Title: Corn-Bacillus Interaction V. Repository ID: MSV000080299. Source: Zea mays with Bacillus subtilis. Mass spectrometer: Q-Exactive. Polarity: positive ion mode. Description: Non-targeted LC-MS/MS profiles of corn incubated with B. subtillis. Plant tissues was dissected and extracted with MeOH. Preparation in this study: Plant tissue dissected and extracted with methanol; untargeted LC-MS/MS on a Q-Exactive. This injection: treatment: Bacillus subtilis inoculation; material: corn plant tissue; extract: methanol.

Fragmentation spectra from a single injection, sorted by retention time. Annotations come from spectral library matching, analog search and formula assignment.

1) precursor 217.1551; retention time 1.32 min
(217.159, 29) (195.945, 27) (194.943, 240) (172.953, 79) (159.030, 23) (158.031, 38) (157.026, 82) (104.071, 100)(C4H10NO2+) (87.100, 58) (86.097, 999)(C5H12N+) (84.960, 26)
Identity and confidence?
Likely formula C10H20N2O3 ([M+H]+, ion C10H21N2O3+). Likely class: Carboxylic acids and derivatives. Confidence 0.98.

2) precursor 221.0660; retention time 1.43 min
(200.000, 64) (178.123, 301) (176.983, 64) (171.128, 78) (163.075, 71) (163.039, 204) (135.044, 92) (119.049, 265) (105.055, 279)(C4H9O3+) (103.075, 92)(C5H11O2+) (91.054, 90)(C7H7+) (90.977, 208) (88.049, 42) (87.044, 999)(C4H7O2+)
Best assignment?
The ion is C8H13O7+. This ion alone may not settle the call. Confidence 0.93.

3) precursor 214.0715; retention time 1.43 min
(204.936, 134) (196.061, 479)(C9H10NO4+ (H2O lost)) (178.050, 339)(C9H8NO3+ (2 H2O lost)) (176.941, 138) (168.068, 126) (157.026, 498) (150.055, 170)(C8H8NO2+ (CH2O2 + H2O lost)) (140.071, 999)(C7H10NO2+ (C2H2O3 lost)) (139.063, 440)(C7H9NO2+•) (123.044, 292)(C7H7O2+ (C2H5NO3 lost)) (122.060, 194)(C7H8NO+ (C2H4O4 lost)) (102.055, 159)(C4H8NO2+) (88.077, 126) (84.960, 182)
What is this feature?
Likely formula C9H11NO5 ([M+H]+, ion C9H12NO5+). Confidence 0.94.

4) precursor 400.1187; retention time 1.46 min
(325.089, 49) (303.142, 35) (271.078, 128)(C14H13N3OS+•) (254.048, 212)(C11H12NO4S+) (232.930, 57) (169.053, 36) (168.048, 296)(C8H10NOS+) (151.021, 208)(C8H7OS+) (131.054, 49) (130.050, 999)(C5H8NO3+) (125.006, 182)(C6H5OS+) (112.040, 110)(C5H6NO2+) (111.045, 44)(C6H7O2+) (84.045, 42)(C4H6NO+)
Annotation?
Likely formula C16H21N3O7S ([M+H]+, ion C16H22N3O7S+). Likely class: Carboxylic acids and derivatives. Confidence 0.96.
Structure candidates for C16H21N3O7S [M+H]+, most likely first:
0.12 NC(CCC(=O)NC(CSc1ccc(O)cc1)C(=O)NCC(=O)O)C(=O)O (in silico)
0.07 NC(CCC(=O)NC(CSc1ccccc1O)C(=O)NCC(=O)O)C(=O)O (in silico)
0.03 NC(CCC(=O)NC(CSc1cccc(O)c1)C(=O)NCC(=O)O)C(=O)O (in silico)
0.78 other

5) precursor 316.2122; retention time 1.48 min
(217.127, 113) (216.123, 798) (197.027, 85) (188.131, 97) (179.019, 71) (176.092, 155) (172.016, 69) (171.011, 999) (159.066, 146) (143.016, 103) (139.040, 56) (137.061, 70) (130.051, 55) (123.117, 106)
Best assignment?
No confident match or formula.

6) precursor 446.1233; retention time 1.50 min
(371.091, 81)(C15H19N2O7S+ (C2H5NO2 lost)) (317.080, 102)(C12H17N2O6S+) (300.053, 77)(C12H14NO6S+) (225.022, 28) (197.027, 149)(C9H9O3S+) (179.016, 155)(C9H7O2S+) (173.006, 33) (172.014, 93) (171.011, 999)(C7H7O3S+) (143.016, 45)(C6H7O2S+) (139.039, 34) (130.050, 80)(C5H8NO3+) (129.066, 56)(C5H9N2O2+) (84.045, 45)(C4H6NO+)
What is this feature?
Likely formula C17H23N3O9S ([M+H]+, ion C17H24N3O9S+). Likely class: Carboxylic acids and derivatives. Confidence 1.00.
Structure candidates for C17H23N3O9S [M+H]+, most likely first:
0.07 COc1cc(O)cc(SCC(NC(=O)CCC(N)C(=O)O)C(=O)NCC(=O)O)c1O
0.04 Cc1c(O)cc(O)c(O)c1SCC(NC(=O)CCC(N)C(=O)O)C(=O)NCC(=O)O (in silico)
0.04 Cc1cc(O)c(O)c(O)c1SCC(NC(=O)CCC(N)C(=O)O)C(=O)NCC(=O)O (in silico)
0.03 Cc1c(SCC(NC(=O)CCC(N)C(=O)O)C(=O)NCC(=O)O)cc(O)c(O)c1O (in silico)
0.82 other

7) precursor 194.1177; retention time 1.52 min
(194.118, 999)(C11H16NO2+ precursor) (178.050, 509) (166.050, 48) (150.055, 343)(C8H8NO2+ (C3H8 lost)) (140.071, 94)(C7H10NO2+ (C4H6 lost)) (139.063, 51) (137.047, 23) (136.048, 51) (135.044, 581)(C8H7O2+ (C3H9N lost)) (123.044, 44)(C7H7O2+ (C4H9N lost)) (122.060, 38)(C7H8NO+ (C4H8O lost)) (113.964, 27) (107.049, 39)(C7H7O+ (C4H9NO lost)) (95.049, 29)(C6H7O+ (C5H9NO lost))
Best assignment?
The ion is C11H16NO2+. Confidence 0.98.

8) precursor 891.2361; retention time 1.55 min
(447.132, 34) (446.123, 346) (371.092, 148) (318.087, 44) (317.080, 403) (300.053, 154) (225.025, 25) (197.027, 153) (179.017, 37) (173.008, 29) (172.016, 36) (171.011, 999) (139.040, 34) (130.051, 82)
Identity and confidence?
Unassigned.

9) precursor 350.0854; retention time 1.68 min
(350.085, 999)(C14H17NNaO8+ precursor) (203.055, 5) (189.038, 13) (188.032, 150)(C8H7NNaO3+) (186.048, 5) (185.042, 77)(C6H10NaO5+) (170.023, 5) (90.977, 7)
What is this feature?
Likely formula C14H17NO8 ([M+Na]+, ion C14H17NNaO8+). Confidence 0.99.
Structure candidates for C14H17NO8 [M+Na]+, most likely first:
0.34 HBOA + O-Hex, O=C1Nc2ccccc2OC1OC1OC(CO)C(O)C(O)C1O
0.05 O=C1Oc2ccccc2NC1OC1OC(CO)C(O)C(O)C1O
0.61 other

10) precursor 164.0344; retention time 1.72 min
(164.034, 999)(C8H6NO3+ precursor) (147.044, 53) (139.982, 16) (137.043, 41) (136.039, 460)(C7H6NO2+ (CO lost)) (111.044, 33) (108.044, 94)(C6H6NO+ (C2O2 lost)) (95.049, 16) (92.049, 17) (81.053, 49) (80.050, 766)(C5H6N+ (C3O3 lost))
Which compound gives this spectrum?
The ion is C8H6NO3+. Confidence 1.00.
Structure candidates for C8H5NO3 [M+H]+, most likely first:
0.15 O=c1[nH]c2ccccc2oc1=O
0.04 O=C1Oc2ccccc2C1=NO (in silico)
0.81 other

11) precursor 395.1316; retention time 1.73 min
(395.132, 999)(C17H24NaO9+ precursor) (365.123, 10)(C16H22NaO8+ (CH2O lost)) (364.114, 31)(C16H21NaO8+•) (236.975, 16) (234.085, 19) (233.078, 160)(C11H14NaO4+) (232.071, 208)(C11H13NaO4+•) (232.050, 14) (217.049, 9)(C12H9O4+) (185.042, 82)(C6H10NaO5+) (170.094, 7) (147.005, 35)
Identity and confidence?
[M+Na]+ of Syringin (C17H24O9); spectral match. COc1cc(C=CCO)cc(OC)c1OC1OC(CO)C(O)C(O)C1O Regioisomers cannot be ruled out by MS2. Belongs to Organooxygen compounds.

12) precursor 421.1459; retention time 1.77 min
(243.073, 30) (242.066, 215)(C10H12NO6+) (240.021, 26) (225.059, 148) (224.056, 999)(C10H10NO5+) (209.032, 113)(C9H7NO5+•) (196.061, 122)(C9H10NO4+) (166.050, 49)(C8H8NO3+)
Annotation?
Likely formula C16H21NO11 ([M+NH4]+, ion C16H25N2O11+). Confidence 0.99.
Structure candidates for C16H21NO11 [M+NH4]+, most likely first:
0.30 COc1ccc2c(c1OC)OC(OC1OC(CO)C(O)C(O)C1O)C(=O)N2O
0.70 other

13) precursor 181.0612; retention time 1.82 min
(181.061, 299)(C8H9N2O3+ precursor) (167.045, 380)(C7H7N2O3+ (CH2 lost)) (164.034, 470)(C8H6NO3+ (NH3 lost)) (159.969, 174) (141.959, 137) (141.038, 65) (140.069, 48) (140.034, 999)(C6H6NO3+ (C2H3N lost)) (136.040, 112)(C7H6NO2+ (CH3NO lost)) (131.974, 340) (113.964, 834) (111.969, 51) (90.948, 50) (80.050, 98)(C5H6N+)
Annotation?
The ion is C8H9N2O3+. Likely class: Pyridines and derivatives. Confidence 0.98.

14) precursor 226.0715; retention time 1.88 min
(181.049, 66) (167.053, 115) (166.050, 999)(C8H8NO3+ (C2H4O2 lost)) (165.042, 28) (162.008, 25) (155.070, 60)(C8H11O3+ (C2HNO2 lost)) (140.047, 30) (139.059, 69) (138.055, 707)(C7H8NO2+ (C3H4O3 lost)) (123.044, 68) (122.060, 75)(C7H8NO+) (111.064, 27) (110.060, 398)(C6H8NO+) (95.049, 68)
What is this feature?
Tentative: HDMBOA (C10H11NO5, [M+H]+), COc1ccc2c(c1)OC(O)C(=O)N2OC, or a close isomer. Belongs to Benzoxazines.

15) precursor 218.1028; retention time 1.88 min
(194.944, 55) (177.058, 30) (173.100, 113) (172.953, 69) (172.097, 999)(C8H14NO3+ (CH2O2 lost)) (172.077, 36) (154.086, 125)(C8H12NO2+ (CH2O2 + H2O lost)) (145.030, 28) (116.987, 40) (116.034, 99)(C4H6NO3+) (112.076, 48)(C6H10NO+) (104.034, 475)(C3H6NO3+) (98.975, 54) (86.097, 135)(C5H12N+)
Identity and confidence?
Likely formula C9H15NO5 ([M+H]+, ion C9H16NO5+). Likely class: Carboxylic acids and derivatives. Confidence 1.00.

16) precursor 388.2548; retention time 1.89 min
(371.234, 234) (257.038, 193) (239.027, 246) (227.091, 513) (208.062, 60) (202.988, 77) (184.978, 87) (181.051, 77) (177.115, 202)(C11H15NO+•) (155.072, 380)(C11H9N+•) (147.044, 563)(C9H7O2+) (133.086, 820)(C6H13O3+) (89.060, 999)(C4H9O2+) (86.097, 162)
What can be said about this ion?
The ion is C16H38NO9+. Confidence 0.95.

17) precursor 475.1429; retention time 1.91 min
(475.142, 999)(C18H28NaO13+ precursor) (387.127, 122) (257.037, 74) (249.060, 42)(C9H13O8+) (248.057, 52) (239.023, 106) (226.081, 38) (225.074, 420)(C9H14NaO5+) (207.066, 40)(C11H11O4+) (203.055, 37)(C8H11O6+) (194.053, 41) (193.047, 304)(C8H10NaO4+) (185.042, 77)(C6H10NaO5+) (147.044, 89)(C9H7O2+)
Annotation?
Likely formula C18H28O13 ([M+Na]+, ion C18H28NaO13+). Confidence 0.92.

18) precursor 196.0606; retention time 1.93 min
(179.053, 125) (178.050, 999)(C9H8NO3+ (H2O lost)) (151.059, 79) (150.055, 779)(C8H8NO2+ (CH2O2 lost)) (140.071, 22) (135.031, 36) (122.060, 52)(C7H8NO+ (C2H2O3 lost)) (95.049, 28)
Best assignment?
The ion is C9H10NO4+. Confidence 1.00.

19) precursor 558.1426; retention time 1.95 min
(421.117, 27) (393.107, 132)(C18H19NO9+•) (366.115, 47)(C15H21NNaO8+) (365.106, 386) (348.104, 160)(C15H19NNaO7+) (347.095, 999) (287.058, 48) (259.081, 29) (203.055, 49)(C8H11O6+) (185.043, 53) (178.052, 35) (173.988, 26) (85.029, 31) (83.930, 21)
Best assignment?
Likely formula C21H29NO15 ([M+Na]+, ion C21H29NNaO15+). Confidence 0.95.
Structure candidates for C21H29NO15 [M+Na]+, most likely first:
0.07 COc1ccc2c(c1)OC(OC1OC(COC3OC(CO)C(O)C(O)C3O)C(O)C(O)C1O)C(=O)N2O (in silico)
0.05 COc1ccc2c(c1)OC(OC1OC(CO)C(OC3OC(CO)C(O)C(O)C3O)C(O)C1O)C(=O)N2O (in silico)
0.88 other

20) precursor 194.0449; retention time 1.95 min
(194.045, 999)(C9H8NO4+ precursor) (178.050, 301) (167.053, 90) (166.050, 791)(C8H8NO3+ (CO lost)) (151.026, 88)(C7H5NO3+•) (150.055, 209)(C8H8NO2+ (CO2 lost)) (149.047, 192)(C8H7NO2+•) (138.055, 80)(C7H8NO2+ (C2O2 lost)) (123.044, 62)(C7H7O2+ (C2HNO2 lost)) (122.060, 96)(C7H8NO+ (C2O3 lost)) (111.063, 49) (110.060, 647)(C6H8NO+ (C3O3 lost)) (95.049, 244)(C6H7O+ (C3HNO3 lost)) (95.037, 59)
Which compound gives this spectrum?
The ion is C9H8NO4+. May be an in-source fragment. Confidence 1.00.
